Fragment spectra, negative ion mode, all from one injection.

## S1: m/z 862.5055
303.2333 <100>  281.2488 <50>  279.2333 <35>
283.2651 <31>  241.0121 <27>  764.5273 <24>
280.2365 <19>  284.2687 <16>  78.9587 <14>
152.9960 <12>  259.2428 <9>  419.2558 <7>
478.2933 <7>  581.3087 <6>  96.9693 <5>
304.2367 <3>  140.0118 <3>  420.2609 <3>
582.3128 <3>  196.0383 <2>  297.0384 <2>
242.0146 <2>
No annotation.

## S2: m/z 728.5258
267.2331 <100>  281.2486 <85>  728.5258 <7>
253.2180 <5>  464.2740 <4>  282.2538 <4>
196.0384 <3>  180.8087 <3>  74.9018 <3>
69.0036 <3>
Level 3: PE 17:1_18:1 | C40H76NO8P | [M-H]-. Chain lengths come from the fragments; sn-positions and double-bond positions are open.
Peak assignments: m/z 253.2180 C16H29O2-; m/z 267.2331 C17H31O2-; m/z 281.2486 C18H33O2-; m/z 728.5258 C40H75NO8P- (precursor)

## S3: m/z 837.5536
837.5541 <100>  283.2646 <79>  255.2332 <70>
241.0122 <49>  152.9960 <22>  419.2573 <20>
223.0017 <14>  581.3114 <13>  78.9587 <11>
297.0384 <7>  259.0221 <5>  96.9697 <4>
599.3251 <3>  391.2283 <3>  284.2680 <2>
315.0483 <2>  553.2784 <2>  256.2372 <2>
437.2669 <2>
PI 16:0_18:0, C43H83O13P, [M-H]-; phosphatidylinositol by its class-specific fragments. Branching and the place of the chain on the backbone are not determined.
Peak assignments: m/z 78.9587 O3P-; m/z 96.9697 H2O4P-; m/z 152.9960 C3H6O5P-; m/z 223.0017 C6H8O7P-; m/z 241.0122 C6H10O8P-; m/z 255.2332 C16H31O2-; m/z 259.0221 C6H12O9P-; m/z 283.2646 C18H35O2-; m/z 297.0384 C9H14O9P-; m/z 419.2573 C21H40O6P-; m/z 581.3114 C27H50O11P-; m/z 837.5541 C43H82O13P- (precursor)

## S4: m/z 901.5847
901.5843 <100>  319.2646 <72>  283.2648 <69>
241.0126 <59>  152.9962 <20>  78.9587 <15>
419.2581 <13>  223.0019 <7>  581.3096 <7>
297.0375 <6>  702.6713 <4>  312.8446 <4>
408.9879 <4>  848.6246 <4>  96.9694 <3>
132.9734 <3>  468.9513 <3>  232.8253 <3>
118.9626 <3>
Level 3: PI 18:0_21:3 | C48H87O13P | [M-H]-. Double-bond positions are not determined.
Peak assignments: m/z 78.9587 O3P-; m/z 96.9694 H2O4P-; m/z 152.9962 C3H6O5P-; m/z 223.0019 C6H8O7P-; m/z 241.0126 C6H10O8P-; m/z 283.2648 C18H35O2-; m/z 297.0375 C9H14O9P-; m/z 319.2646 C21H35O2-; m/z 581.3096 C27H50O11P-; m/z 901.5843 C48H86O13P- (precursor)

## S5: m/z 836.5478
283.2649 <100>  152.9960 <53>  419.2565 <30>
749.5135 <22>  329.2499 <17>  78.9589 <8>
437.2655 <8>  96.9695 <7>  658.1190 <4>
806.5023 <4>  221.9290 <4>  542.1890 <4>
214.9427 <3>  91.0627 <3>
Level 3: PS 18:0_22:5 | C46H80NO10P | [M-H]-. Chain lengths come from the fragments; sn-positions and double-bond positions are open.
Peak assignments: m/z 78.9589 O3P-; m/z 96.9695 H2O4P-; m/z 152.9960 C3H6O5P-; m/z 283.2649 C18H35O2-; m/z 329.2499 C22H33O2-; m/z 419.2565 C21H40O6P-; m/z 749.5135 C43H74O8P- loss of C3H5NO2

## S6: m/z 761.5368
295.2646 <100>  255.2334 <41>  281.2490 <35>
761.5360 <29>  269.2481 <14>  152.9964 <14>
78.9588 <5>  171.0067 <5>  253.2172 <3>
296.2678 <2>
Level 3: PG 35:1 | C41H79O10P | [M-H]-. Sum composition; the individual chains are not resolved.
Peak assignments: m/z 78.9588 O3P-; m/z 152.9964 C3H6O5P-; m/z 171.0067 C3H8O6P-; m/z 255.2334 C16H31O2-; m/z 269.2481 C17H33O2-; m/z 281.2490 C18H33O2-; m/z 295.2646 C19H35O2-; m/z 761.5360 C41H78O10P- (precursor)

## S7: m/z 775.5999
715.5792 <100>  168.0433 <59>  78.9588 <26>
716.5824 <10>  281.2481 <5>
SM 36:1;O2, C41H83N2O6P, [M+HCOO]-; sphingomyelin by its class-specific fragments.
Peak assignments: m/z 78.9588 O3P-; m/z 168.0433 C4H11NO4P-; m/z 281.2481 C18H33O2-; m/z 715.5792 C40H80N2O6P- loss of C2H4O2

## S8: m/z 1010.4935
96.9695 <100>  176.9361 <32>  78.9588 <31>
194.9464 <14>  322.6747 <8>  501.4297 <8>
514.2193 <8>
Unassigned.

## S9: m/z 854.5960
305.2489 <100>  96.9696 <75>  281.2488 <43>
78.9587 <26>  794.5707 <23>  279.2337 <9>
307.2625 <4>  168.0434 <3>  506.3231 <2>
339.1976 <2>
Lipid: PC 18:1_20:3 (C46H84NO8P, [M+HCOO]-).
Peak assignments: m/z 78.9587 O3P-; m/z 96.9696 H2O4P-; m/z 279.2337 C18H31O2-; m/z 281.2488 C18H33O2-; m/z 305.2489 C20H33O2-; m/z 794.5707 C45H81NO8P- loss of C2H4O2

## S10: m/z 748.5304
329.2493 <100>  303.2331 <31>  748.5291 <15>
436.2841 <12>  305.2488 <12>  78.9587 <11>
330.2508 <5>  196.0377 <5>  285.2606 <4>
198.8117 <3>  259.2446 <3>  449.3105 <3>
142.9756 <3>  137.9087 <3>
Ion formula C43H75NO7P-; adduct and structure open. Likely class: Glycerophospholipids. Estimated probability 1.00.
Peak assignments: m/z 78.9587 O3P-; m/z 196.0377 C5H11NO5P-; m/z 303.2331 C20H31O2-; m/z 305.2488 C20H33O2-; m/z 329.2493 C22H33O2-; m/z 436.2841 C21H43NO6P-; m/z 748.5291 C43H75NO7P- (precursor)

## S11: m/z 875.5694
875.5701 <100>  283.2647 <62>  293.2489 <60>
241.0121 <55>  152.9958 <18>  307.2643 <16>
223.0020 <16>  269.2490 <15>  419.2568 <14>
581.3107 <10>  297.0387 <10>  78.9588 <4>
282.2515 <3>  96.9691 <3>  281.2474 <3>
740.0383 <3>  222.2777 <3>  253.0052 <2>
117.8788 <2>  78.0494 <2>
[M-H]- of PI 18:0_19:2, C46H85O13P (rule-based lipid annotation). Double-bond positions are not determined.
Peak assignments: m/z 78.9588 O3P-; m/z 96.9691 H2O4P-; m/z 152.9958 C3H6O5P-; m/z 223.0020 C6H8O7P-; m/z 241.0121 C6H10O8P-; m/z 269.2490 C17H33O2-; m/z 283.2647 C18H35O2-; m/z 293.2489 C19H33O2-; m/z 297.0387 C9H14O9P-; m/z 307.2643 C20H35O2-; m/z 419.2568 C21H40O6P-; m/z 581.3107 C27H50O11P-; m/z 875.5701 C46H84O13P- (precursor)

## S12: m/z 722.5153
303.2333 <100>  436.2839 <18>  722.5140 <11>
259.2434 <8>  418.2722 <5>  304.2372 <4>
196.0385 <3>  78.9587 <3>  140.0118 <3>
Ion formula C41H73NO7P-; adduct and structure open. Estimated probability 1.00.
Peak assignments: m/z 259.2434 C19H31-; m/z 303.2333 C20H31O2-; m/z 418.2722 C21H41NO5P-; m/z 436.2839 C21H43NO6P-; m/z 722.5140 C41H73NO7P- (precursor)

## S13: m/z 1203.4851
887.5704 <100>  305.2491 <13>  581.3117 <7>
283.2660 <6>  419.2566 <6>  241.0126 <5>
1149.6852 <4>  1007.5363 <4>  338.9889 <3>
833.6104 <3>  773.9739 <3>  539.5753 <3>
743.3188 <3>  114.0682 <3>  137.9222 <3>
Unassigned.

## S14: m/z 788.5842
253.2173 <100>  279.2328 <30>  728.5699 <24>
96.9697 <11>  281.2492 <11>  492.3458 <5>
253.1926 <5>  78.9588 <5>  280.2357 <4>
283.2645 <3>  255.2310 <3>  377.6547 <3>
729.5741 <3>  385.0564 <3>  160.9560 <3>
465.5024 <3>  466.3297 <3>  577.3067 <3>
Ion C43H83NO9P-, likely [M+HCOO]- of C42H82NO7P; structure open. Likely class: Glycerophospholipids. Estimated probability 0.96.
Peak assignments: m/z 78.9588 O3P-; m/z 96.9697 H2O4P-; m/z 253.2173 C16H29O2-; m/z 279.2328 C18H31O2-; m/z 281.2492 C18H33O2-; m/z 492.3458 C25H51NO6P-

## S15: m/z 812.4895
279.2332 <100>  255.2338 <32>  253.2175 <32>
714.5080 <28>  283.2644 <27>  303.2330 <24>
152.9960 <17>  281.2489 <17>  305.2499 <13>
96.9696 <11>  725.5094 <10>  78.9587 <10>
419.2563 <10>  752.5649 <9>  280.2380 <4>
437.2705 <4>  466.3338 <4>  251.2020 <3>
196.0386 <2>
Unknown.

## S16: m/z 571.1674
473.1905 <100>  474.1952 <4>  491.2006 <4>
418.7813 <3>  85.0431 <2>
Unassigned.

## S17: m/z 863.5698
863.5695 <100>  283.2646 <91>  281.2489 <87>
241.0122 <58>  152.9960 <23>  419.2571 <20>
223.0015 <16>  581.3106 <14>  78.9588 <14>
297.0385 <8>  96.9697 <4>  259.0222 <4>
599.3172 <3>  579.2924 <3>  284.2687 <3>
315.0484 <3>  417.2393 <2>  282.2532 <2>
Level 3: PI 18:0_18:1 | C45H85O13P | [M-H]-. Double-bond positions are not determined.
Peak assignments: m/z 78.9588 O3P-; m/z 96.9697 H2O4P-; m/z 152.9960 C3H6O5P-; m/z 223.0015 C6H8O7P-; m/z 241.0122 C6H10O8P-; m/z 259.0222 C6H12O9P-; m/z 281.2489 C18H33O2-; m/z 283.2646 C18H35O2-; m/z 297.0385 C9H14O9P-; m/z 419.2571 C21H40O6P-; m/z 581.3106 C27H50O11P-; m/z 863.5695 C45H84O13P- (precursor)

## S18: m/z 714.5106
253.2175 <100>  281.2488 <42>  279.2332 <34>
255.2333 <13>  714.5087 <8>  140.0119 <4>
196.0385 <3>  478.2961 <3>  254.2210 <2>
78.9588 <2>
Level 3: PE 16:1_18:1 | C39H74NO8P | [M-H]-. Chain lengths come from the fragments; sn-positions and double-bond positions are open.
Peak assignments: m/z 140.0119 C2H7NO4P-; m/z 253.2175 C16H29O2-; m/z 255.2333 C16H31O2-; m/z 279.2332 C18H31O2-; m/z 281.2488 C18H33O2-; m/z 714.5087 C39H73NO8P- (precursor)

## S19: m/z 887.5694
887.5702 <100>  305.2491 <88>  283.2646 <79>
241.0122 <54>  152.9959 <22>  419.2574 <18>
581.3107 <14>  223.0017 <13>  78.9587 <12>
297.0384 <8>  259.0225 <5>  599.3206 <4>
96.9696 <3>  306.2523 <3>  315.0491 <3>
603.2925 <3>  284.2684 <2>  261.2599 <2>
PI 18:0_20:3, C47H85O13P, [M-H]-; phosphatidylinositol by its class-specific fragments. Possibly an in-source product of S13.
Peak assignments: m/z 78.9587 O3P-; m/z 152.9959 C3H6O5P-; m/z 223.0017 C6H8O7P-; m/z 241.0122 C6H10O8P-; m/z 259.0225 C6H12O9P-; m/z 283.2646 C18H35O2-; m/z 297.0384 C9H14O9P-; m/z 305.2491 C20H33O2-; m/z 419.2574 C21H40O6P-; m/z 581.3107 C27H50O11P-; m/z 599.3206 C27H52O12P-; m/z 887.5702 C47H84O13P- (precursor)

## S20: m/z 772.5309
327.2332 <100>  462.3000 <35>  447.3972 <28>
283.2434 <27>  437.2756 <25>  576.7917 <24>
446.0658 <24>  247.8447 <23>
[M-H]- of PE O-40:8, C45H76NO7P. Estimated probability 0.90.
Peak assignments: m/z 283.2434 C21H31-; m/z 327.2332 C22H31O2-; m/z 447.3972 C26H56O3P-

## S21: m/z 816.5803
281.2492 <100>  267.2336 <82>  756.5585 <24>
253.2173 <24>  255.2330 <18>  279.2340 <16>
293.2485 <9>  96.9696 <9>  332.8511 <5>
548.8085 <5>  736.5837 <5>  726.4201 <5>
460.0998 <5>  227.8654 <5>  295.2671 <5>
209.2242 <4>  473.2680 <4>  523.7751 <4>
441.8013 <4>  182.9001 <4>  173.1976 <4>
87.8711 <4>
Lipid: PC 17:1_18:1 (C43H82NO8P, [M+HCOO]-).
Peak assignments: m/z 96.9696 H2O4P-; m/z 253.2173 C16H29O2-; m/z 255.2330 C16H31O2-; m/z 267.2336 C17H31O2-; m/z 279.2340 C18H31O2-; m/z 281.2492 C18H33O2-; m/z 293.2485 C19H33O2-; m/z 473.2680 C24H42O7P-

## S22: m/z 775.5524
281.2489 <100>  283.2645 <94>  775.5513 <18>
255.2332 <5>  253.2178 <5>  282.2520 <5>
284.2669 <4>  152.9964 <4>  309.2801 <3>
phosphatidylglycerol (or its isomer BMP); PG 18:0_18:1; C42H81O10P; [M-H]-. Double-bond positions are not determined.
Peak assignments: m/z 253.2178 C16H29O2-; m/z 255.2332 C16H31O2-; m/z 281.2489 C18H33O2-; m/z 283.2645 C18H35O2-; m/z 775.5513 C42H80O10P- (precursor)

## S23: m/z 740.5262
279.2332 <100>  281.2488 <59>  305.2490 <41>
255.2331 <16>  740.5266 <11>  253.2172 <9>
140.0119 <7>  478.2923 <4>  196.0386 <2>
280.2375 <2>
Level 3: PE 18:1_18:2 | C41H76NO8P | [M-H]-.
Peak assignments: m/z 140.0119 C2H7NO4P-; m/z 253.2172 C16H29O2-; m/z 255.2331 C16H31O2-; m/z 279.2332 C18H31O2-; m/z 281.2488 C18H33O2-; m/z 305.2490 C20H33O2-; m/z 740.5266 C41H75NO8P- (precursor)

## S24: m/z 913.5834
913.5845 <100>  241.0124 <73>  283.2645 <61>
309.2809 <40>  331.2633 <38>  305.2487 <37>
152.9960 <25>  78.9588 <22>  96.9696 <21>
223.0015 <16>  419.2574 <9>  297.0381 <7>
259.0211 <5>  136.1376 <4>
Fragments are those of a phosphatidylinositol. Mass fits PI 40:4, C49H87O13P, as [M-H]-.
Peak assignments: m/z 78.9588 O3P-; m/z 96.9696 H2O4P-; m/z 152.9960 C3H6O5P-; m/z 223.0015 C6H8O7P-; m/z 241.0124 C6H10O8P-; m/z 283.2645 C18H35O2-; m/z 297.0381 C9H14O9P-; m/z 305.2487 C20H33O2-; m/z 309.2809 C20H37O2-; m/z 331.2633 C22H35O2-; m/z 419.2574 C21H40O6P-; m/z 913.5845 C49H86O13P- (precursor)

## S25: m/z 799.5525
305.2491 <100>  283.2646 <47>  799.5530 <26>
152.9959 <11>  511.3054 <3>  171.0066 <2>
phosphatidylglycerol (or its isomer BMP); PG 18:0_20:3; C44H81O10P; [M-H]-.
Peak assignments: m/z 152.9959 C3H6O5P-; m/z 283.2646 C18H35O2-; m/z 305.2491 C20H33O2-; m/z 799.5530 C44H80O10P- (precursor)

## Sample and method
Sample origin: Homo sapiens
Instrument: Thermo Q Exactive Orbitrap
Sample: extract: butanol-methanol (1:1); method: negative polarity, reversed-phase C18; material: LNCaP AI cells; strain: LNCaP AI; chromatography: Reversed phase; Acquity CSH C18 (100 x 2.1mm, 1.7um)
Study: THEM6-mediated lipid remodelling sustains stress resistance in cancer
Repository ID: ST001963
